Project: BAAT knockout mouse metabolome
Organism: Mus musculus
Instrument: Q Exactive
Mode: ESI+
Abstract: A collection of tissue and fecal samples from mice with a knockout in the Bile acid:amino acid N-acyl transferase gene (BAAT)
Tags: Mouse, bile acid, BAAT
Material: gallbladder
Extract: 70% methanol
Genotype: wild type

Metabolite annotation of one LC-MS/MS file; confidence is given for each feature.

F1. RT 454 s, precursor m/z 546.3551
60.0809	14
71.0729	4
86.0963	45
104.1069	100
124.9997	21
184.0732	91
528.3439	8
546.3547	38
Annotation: [M+H]+ of LPC 20:3, C28H52NO7P (rule-based lipid annotation). Double-bond position and branching are not determined.
Assigned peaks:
  60.0809 C3H10N+
  86.0963 C5H12N+
  104.1069 C5H14NO+
  124.9997 C2H6O4P+
  184.0732 C5H15NO4P+
  528.3439 C28H51NO6P+ (H2O lost)
  546.3547 precursor

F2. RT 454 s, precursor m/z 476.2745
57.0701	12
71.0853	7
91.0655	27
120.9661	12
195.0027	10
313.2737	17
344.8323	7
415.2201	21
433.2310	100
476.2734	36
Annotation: [M+Na]+ of C21H44NO7P. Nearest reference: LPE 16:0; the fit is partial. The spectrum gives chain length, not branching or attachment site.
Assigned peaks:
  57.0701 C4H9+
  71.0853 C5H11+
  195.0027 C3H9NaO6P+
  313.2737 C19H37O3+
  433.2310 C19H39NaO7P+ (C2H5N lost)
  476.2734 precursor

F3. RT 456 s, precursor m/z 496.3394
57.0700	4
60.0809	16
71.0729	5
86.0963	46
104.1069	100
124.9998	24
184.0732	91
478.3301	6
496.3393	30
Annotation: Lipid: LPC 16:0 (C24H50NO7P, [M+H]+).
Assigned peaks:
  60.0809 C3H10N+
  86.0963 C5H12N+
  104.1069 C5H14NO+
  124.9998 C2H6O4P+
  184.0732 C5H15NO4P+
  478.3301 C24H49NO6P+ (H2O lost)
  496.3393 precursor

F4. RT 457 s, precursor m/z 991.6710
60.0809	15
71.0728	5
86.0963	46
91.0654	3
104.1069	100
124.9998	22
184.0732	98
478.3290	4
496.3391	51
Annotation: The ion is C48H101N2O14P2+. Class: Glycerophospholipids. Confidence 0.98.
Assigned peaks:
  60.0809 C3H10N+
  86.0963 C5H12N+
  104.1069 C5H14NO+
  124.9998 C2H6O4P+
  184.0732 C5H15NO4P+
  478.3290 C24H49NO6P+
  496.3391 C24H51NO7P+

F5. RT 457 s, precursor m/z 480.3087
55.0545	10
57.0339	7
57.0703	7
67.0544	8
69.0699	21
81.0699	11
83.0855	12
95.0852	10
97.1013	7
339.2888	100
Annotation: [M+H]+ of LPE 18:1, C23H46NO7P (rule-based lipid annotation).
Assigned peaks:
  55.0545 C4H7+
  57.0339 C3H5O+
  57.0703 C4H9+
  67.0544 C5H7+
  69.0699 C5H9+
  81.0699 C6H9+
  83.0855 C6H11+
  95.0852 C7H11+
  97.1013 C7H13+
  339.2888 C21H39O3+

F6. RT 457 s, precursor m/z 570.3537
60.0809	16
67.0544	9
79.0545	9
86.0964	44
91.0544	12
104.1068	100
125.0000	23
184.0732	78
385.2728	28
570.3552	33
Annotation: Lipid: LPC 22:5 (C30H52NO7P, [M+H]+).
Assigned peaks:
  60.0809 C3H10N+
  67.0544 C5H7+
  79.0545 C6H7+
  86.0964 C5H12N+
  91.0544 C7H7+
  104.1068 C5H14NO+
  125.0000 C2H6O4P+
  184.0732 C5H15NO4P+
  385.2728 C25H37O3+
  570.3552 precursor

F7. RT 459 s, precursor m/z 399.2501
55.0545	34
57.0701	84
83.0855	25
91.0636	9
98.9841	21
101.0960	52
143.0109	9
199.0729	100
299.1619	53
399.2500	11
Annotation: Tri(butoxyethyl)phosphate, CCCCOCCOP(=O)(OCCOCCCC)OCCOCCCC; C18H39O7P, [M+H]+. No standard was run. Class: Organic phosphoric acids and derivatives. Confidence 0.97.
Ranked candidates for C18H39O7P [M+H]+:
  Tri(butoxyethyl)phosphate, CCCCOCCOP(=O)(OCCOCCCC)OCCOCCCC: 0.97
  something else: 0.03
Assigned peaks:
  55.0545 C4H7+
  57.0701 C4H9+ from *CCCC
  83.0855 C6H11+
  98.9841 H4O4P+
  101.0960 C6H13O+ from *CCOCCCC
  143.0109 C2H8O5P+
  199.0729 C6H16O5P+
  299.1619 C12H28O6P+ from *OP(=O)(OCCOCCCC)OCCOCCCC
  399.2500 precursor

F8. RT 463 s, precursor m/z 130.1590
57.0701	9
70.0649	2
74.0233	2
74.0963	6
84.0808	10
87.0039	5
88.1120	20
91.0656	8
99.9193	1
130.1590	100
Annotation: The ion is C8H20N+. Class: Organonitrogen compounds. Possibly formed in the source. Confidence 0.99.
Assigned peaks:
  57.0701 C4H9+ (C4H11N lost)
  74.0963 C4H12N+ (C4H8 lost)
  88.1120 C5H14N+ (C3H6 lost)
  130.1590 precursor

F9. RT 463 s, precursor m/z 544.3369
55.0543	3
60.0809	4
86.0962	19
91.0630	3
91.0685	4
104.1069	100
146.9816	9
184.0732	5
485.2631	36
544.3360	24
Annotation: Ion C26H52NNaO7P+, likely [M+Na]+ of C26H52NO7P; structure open. Class: Glycerophospholipids. Confidence 0.98.
Assigned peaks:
  60.0809 C3H10N+
  86.0962 C5H12N+
  104.1069 C5H14NO+
  146.9816 C2H5NaO4P+
  485.2631 C23H43NaO7P+ (C3H9N lost)
  544.3360 precursor

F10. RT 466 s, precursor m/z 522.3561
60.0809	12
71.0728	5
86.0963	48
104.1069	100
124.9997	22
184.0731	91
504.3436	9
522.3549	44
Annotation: Fragments are those of a lysophosphatidylcholine. Mass fits LPC 18:1, C26H52NO7P, as [M+H]+.
Assigned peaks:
  60.0809 C3H10N+
  86.0963 C5H12N+
  104.1069 C5H14NO+
  124.9997 C2H6O4P+
  184.0731 C5H15NO4P+
  504.3436 C26H51NO6P+ (H2O lost)
  522.3549 precursor

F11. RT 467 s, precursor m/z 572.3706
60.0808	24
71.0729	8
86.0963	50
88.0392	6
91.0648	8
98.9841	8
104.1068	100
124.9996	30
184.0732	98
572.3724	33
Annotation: Level 3: LPC 22:4 | C30H54NO7P | [M+H]+.
Assigned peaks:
  60.0808 C3H10N+
  86.0963 C5H12N+
  88.0392 C3H6NO2+
  98.9841 H4O4P+
  104.1068 C5H14NO+
  124.9996 C2H6O4P+
  184.0732 C5H15NO4P+
  572.3724 precursor

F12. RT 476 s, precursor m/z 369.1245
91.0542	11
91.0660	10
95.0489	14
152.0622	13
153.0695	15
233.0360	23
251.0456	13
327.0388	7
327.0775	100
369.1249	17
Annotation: The ion is C21H22O4P+. Confidence 1.00.
Assigned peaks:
  91.0542 C7H7+
  95.0489 C6H7O+
  152.0622 C12H8+•
  153.0695 C12H9+
  233.0360 C12H10O3P+
  251.0456 C12H12O4P+
  327.0775 C18H16O4P+ (C3H6 lost)
  369.1249 precursor

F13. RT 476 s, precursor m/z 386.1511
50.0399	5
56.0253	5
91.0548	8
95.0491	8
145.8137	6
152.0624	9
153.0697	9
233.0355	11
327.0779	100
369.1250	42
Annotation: Ion C21H25NO4P+, likely [M+NH4]+ of C21H21O4P; structure open. Class: Organic phosphoric acids and derivatives. Confidence 0.97.
Ranked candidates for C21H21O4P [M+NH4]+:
  2-Isopropylphenyl diphenyl phosphate, CC(C)c1ccccc1OP(=O)(Oc1ccccc1)Oc1ccccc1: 0.18
  diphenyl (4-propan-2-ylphenyl) phosphate, CC(C)c1ccc(OP(=O)(Oc2ccccc2)Oc2ccccc2)cc1: 0.05
  something else: 0.77
Assigned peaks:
  91.0548 C7H7+
  95.0491 C6H7O+
  153.0697 C12H9+
  233.0355 C12H10O3P+
  327.0779 C18H16O4P+ (C3H9N lost)
  369.1250 C21H22O4P+ (NH3 lost)

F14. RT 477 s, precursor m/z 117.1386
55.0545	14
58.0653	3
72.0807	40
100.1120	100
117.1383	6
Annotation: Ion C6H17N2+, likely [M+H]+ of C6H16N2; structure open. Class: Organonitrogen compounds. Confidence 0.99.
Assigned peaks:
  55.0545 C4H7+ (C2H10N2 lost)
  72.0807 C4H10N+ (C2H7N lost)
  100.1120 C6H14N+ (NH3 lost)
  117.1383 precursor

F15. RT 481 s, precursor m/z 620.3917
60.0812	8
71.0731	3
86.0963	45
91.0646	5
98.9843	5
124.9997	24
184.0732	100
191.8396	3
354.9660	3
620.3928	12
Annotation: The ion is C31H59NO9P+. Class: Glycerophospholipids. Confidence 0.99.
Assigned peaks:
  60.0812 C3H10N+
  86.0963 C5H12N+
  98.9843 H4O4P+
  124.9997 C2H6O4P+
  184.0732 C5H15NO4P+
  620.3928 precursor

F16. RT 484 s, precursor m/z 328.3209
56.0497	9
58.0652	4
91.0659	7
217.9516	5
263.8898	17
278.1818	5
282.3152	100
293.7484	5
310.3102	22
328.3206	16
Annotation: Ion C20H42NO2+, likely [M+H]+ of C20H41NO2; structure open. Confidence 0.95.
Assigned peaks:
  56.0497 C3H6N+
  58.0652 C3H8N+
  282.3152 C19H40N+ (CH2O2 lost)
  310.3102 C20H40NO+ (H2O lost)
  328.3206 precursor

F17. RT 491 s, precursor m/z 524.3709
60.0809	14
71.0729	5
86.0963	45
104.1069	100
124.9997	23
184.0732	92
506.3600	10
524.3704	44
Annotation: Level 3: LPC 18:0 | C26H54NO7P | [M+H]+.
Assigned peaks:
  60.0809 C3H10N+
  86.0963 C5H12N+
  104.1069 C5H14NO+
  124.9997 C2H6O4P+
  184.0732 C5H15NO4P+
  506.3600 C26H53NO6P+ (H2O lost)
  524.3704 precursor

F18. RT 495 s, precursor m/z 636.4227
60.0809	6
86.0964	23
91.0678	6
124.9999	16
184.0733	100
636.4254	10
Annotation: The ion is C32H63NO9P+. Confidence 0.99.
Assigned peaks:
  60.0809 C3H10N+
  86.0964 C5H12N+
  124.9999 C2H6O4P+
  184.0733 C5H15NO4P+
  636.4254 precursor

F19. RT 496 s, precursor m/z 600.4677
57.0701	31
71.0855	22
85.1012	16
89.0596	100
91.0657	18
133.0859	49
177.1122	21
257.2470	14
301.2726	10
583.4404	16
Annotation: Putatively Polidocanol (C30H62O10, [M+NH4]+): CCCCCCCCCCCCOCCOCCOCCOCCOCCOCCOCCOCCOCCO Branching and double-bond position are not determined by this spectrum.
Assigned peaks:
  57.0701 C4H9+
  71.0855 C5H11+
  85.1012 C6H13+
  89.0596 C4H9O2+
  133.0859 C6H13O3+
  177.1122 C8H17O4+
  257.2470 C16H33O2+
  301.2726 C18H37O3+
  583.4404 C30H63O10+ (NH3 lost)

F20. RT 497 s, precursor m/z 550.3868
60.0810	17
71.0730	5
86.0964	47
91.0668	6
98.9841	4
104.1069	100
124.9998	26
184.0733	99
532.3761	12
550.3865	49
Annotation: lysophosphatidylcholine; LPC 20:1; C28H56NO7P; [M+H]+.
Assigned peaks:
  60.0810 C3H10N+
  86.0964 C5H12N+
  104.1069 C5H14NO+
  124.9998 C2H6O4P+
  184.0733 C5H15NO4P+
  532.3761 C28H55NO6P+ (H2O lost)
  550.3865 precursor

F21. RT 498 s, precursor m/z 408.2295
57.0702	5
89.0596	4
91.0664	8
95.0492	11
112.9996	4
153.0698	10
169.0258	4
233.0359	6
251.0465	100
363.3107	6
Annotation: Formula C22H31O4P, ion [M+NH4]+. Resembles Isodecyl diphenyl phosphate (CC(C)CCCCCCCOP(=O)(Oc1ccccc1)Oc1ccccc1) but not peak for peak; possibly an isomer.
Assigned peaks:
  95.0492 C6H7O+
  153.0698 C12H9+
  251.0465 C12H12O4P+

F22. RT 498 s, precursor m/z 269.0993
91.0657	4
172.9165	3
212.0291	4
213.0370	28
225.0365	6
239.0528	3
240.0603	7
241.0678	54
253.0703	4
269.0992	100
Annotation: 2,4-Diethyl-thioxanthen-9-one, CCc1cc(CC)c2sc3ccccc3c(=O)c2c1; C17H16OS, [M+H]+. No standard was run. Class: Benzothiophenes. Confidence 0.94.
Ranked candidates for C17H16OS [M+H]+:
  2,4-Diethyl-thioxanthen-9-one, CCc1cc(CC)c2sc3ccccc3c(=O)c2c1: 0.94
  something else: 0.06
Assigned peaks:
  213.0370 C13H9OS+ (C4H8 lost)
  225.0365 C14H9OS+ (C3H8 lost)
  239.0528 C15H11OS+ (C2H6 lost)
  240.0603 C15H12OS+•
  241.0678 C15H13OS+ (C2H4 lost)
  269.0992 precursor

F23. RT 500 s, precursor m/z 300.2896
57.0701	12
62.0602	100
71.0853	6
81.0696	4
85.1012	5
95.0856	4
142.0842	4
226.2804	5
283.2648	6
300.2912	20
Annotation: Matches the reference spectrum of Palmitoylethanolamide. Formula C18H37NO2, ion [M+H]+, structure C(CCCCCCCCCCCC)CCC(=O)NCCO. Chain isomers are possible. (Carboximidic acids and derivatives).
Assigned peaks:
  57.0701 C4H9+
  62.0602 C2H8NO+
  71.0853 C5H11+
  81.0696 C6H9+
  85.1012 C6H13+
  95.0856 C7H11+
  300.2912 precursor

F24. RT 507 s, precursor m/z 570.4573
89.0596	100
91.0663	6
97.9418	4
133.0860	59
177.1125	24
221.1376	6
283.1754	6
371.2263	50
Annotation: Ion C29H64NO9+, likely [M+NH4]+ of C29H60O9; structure open. Confidence 0.95.
Ranked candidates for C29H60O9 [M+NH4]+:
  CCCCCCCCCCCC(C)OCCOCCOCCOCCOCCOCCOCCOCCO: 0.26
  CCCCCCCCCCCCCOCCOCCOCCOCCOCCOCCOCCOCCO: 0.14
  CCCCCCCCCCC(CC)OCCOCCOCCOCCOCCOCCOCCOCCO (in silico): 0.04
  CCCCCCC(CCCCCC)OCCOCCOCCOCCOCCOCCOCCOCCO (in silico): 0.03
  something else: 0.53
Assigned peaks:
  89.0596 C4H9O2+
  133.0860 C6H13O3+
  177.1125 C8H17O4+
  221.1376 C10H21O5+
  283.1754 C12H27O7+
  371.2263 C16H35O9+

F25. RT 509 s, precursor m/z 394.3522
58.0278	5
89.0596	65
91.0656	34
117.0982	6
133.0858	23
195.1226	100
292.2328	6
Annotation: Ion C21H48NO5+, likely [M+NH4]+ of C21H44O5; structure open. Class: Organooxygen compounds. Confidence 0.94.
Ranked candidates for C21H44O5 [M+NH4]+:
  2-[2-[2-(2-tridecoxyethoxy)ethoxy]ethoxy]ethanol, CCCCCCCCCCCCCOCCOCCOCCOCCO: 0.13
  2-[2-[2-(2-tridecan-7-yloxyethoxy)ethoxy]ethoxy]ethanol, CCCCCCC(CCCCCC)OCCOCCOCCOCCO: 0.06
  CCCCCCCCCCCC(C)OCCOCCOCCOCCO (in silico): 0.04
  something else: 0.77
Assigned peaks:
  195.1226 C8H19O5+

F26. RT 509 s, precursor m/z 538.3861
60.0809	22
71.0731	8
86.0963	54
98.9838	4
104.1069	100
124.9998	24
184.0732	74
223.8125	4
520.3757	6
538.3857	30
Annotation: LPC 19:0, C27H56NO7P, [M+H]+; lysophosphatidylcholine by its class-specific fragments. Branching and the place of the chain on the backbone are not determined.
Assigned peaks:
  60.0809 C3H10N+
  86.0963 C5H12N+
  98.9838 H4O4P+
  104.1069 C5H14NO+
  124.9998 C2H6O4P+
  184.0732 C5H15NO4P+
  520.3757 C27H55NO6P+ (H2O lost)
  538.3857 precursor

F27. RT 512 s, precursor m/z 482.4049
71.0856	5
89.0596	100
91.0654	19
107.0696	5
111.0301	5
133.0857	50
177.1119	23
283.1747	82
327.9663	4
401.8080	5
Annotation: Ion C25H56NO7+, likely [M+NH4]+ of C25H52O7; structure open. Class: Organooxygen compounds. Confidence 0.91.
Ranked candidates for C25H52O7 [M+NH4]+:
  CCCCCCCCCCCCCOCCOCCOCCOCCOCCOCCO: 0.28
  CCCCCCCCCCCC(C)OCCOCCOCCOCCOCCOCCO (in silico): 0.06
  something else: 0.66
Assigned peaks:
  71.0856 C5H11+
  107.0696 C4H11O3+
  283.1747 C12H27O7+

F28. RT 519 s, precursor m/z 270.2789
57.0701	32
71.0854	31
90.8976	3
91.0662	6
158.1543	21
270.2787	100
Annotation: Ion C17H36NO+, likely [M+H]+ of C17H35NO; structure open. Confidence 0.97.
Ranked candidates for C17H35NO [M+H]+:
  N,N-bis(2-ethylhexyl)formamide, CCCCC(CC)CN(C=O)CC(CC)CCCC: 0.28
  N,N-dioctylformamide, CCCCCCCCN(C=O)CCCCCCCC: 0.06
  N-octylnonanamide, CCCCCCCCNC(=O)CCCCCCCC: 0.04
  something else: 0.62
Assigned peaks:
  57.0701 C4H9+
  71.0854 C5H11+
  158.1543 C9H20NO+
  270.2787 precursor

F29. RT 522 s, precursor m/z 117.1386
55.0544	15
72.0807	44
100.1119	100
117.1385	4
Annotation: Ion C6H17N2+, likely [M+H]+ of C6H16N2; structure open. Confidence 0.99.
Assigned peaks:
  55.0544 C4H7+ (C2H10N2 lost)
  72.0807 C4H10N+ (C2H7N lost)
  100.1119 C6H14N+ (NH3 lost)
  117.1385 precursor

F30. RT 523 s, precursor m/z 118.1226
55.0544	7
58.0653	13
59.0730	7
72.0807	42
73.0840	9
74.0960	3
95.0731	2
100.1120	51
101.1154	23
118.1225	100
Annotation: Ion C6H16NO+, likely [M+H]+ of C6H15NO; structure open. Confidence 0.99.
Ranked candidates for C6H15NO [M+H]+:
  N,N-Diethylethanolamine, CCN(CC)CCO: 0.38
  3-(ethylamino)butan-2-ol, CCNC(C)C(C)O: 0.07
  something else: 0.55
Assigned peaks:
  55.0544 C4H7+ (C2H9NO lost)
  58.0653 C3H8N+ (C3H8O lost)
  72.0807 C4H10N+ (C2H6O lost)
  74.0960 C4H12N+ (C2H4O lost)
  100.1120 C6H14N+ (H2O lost)
  118.1225 precursor
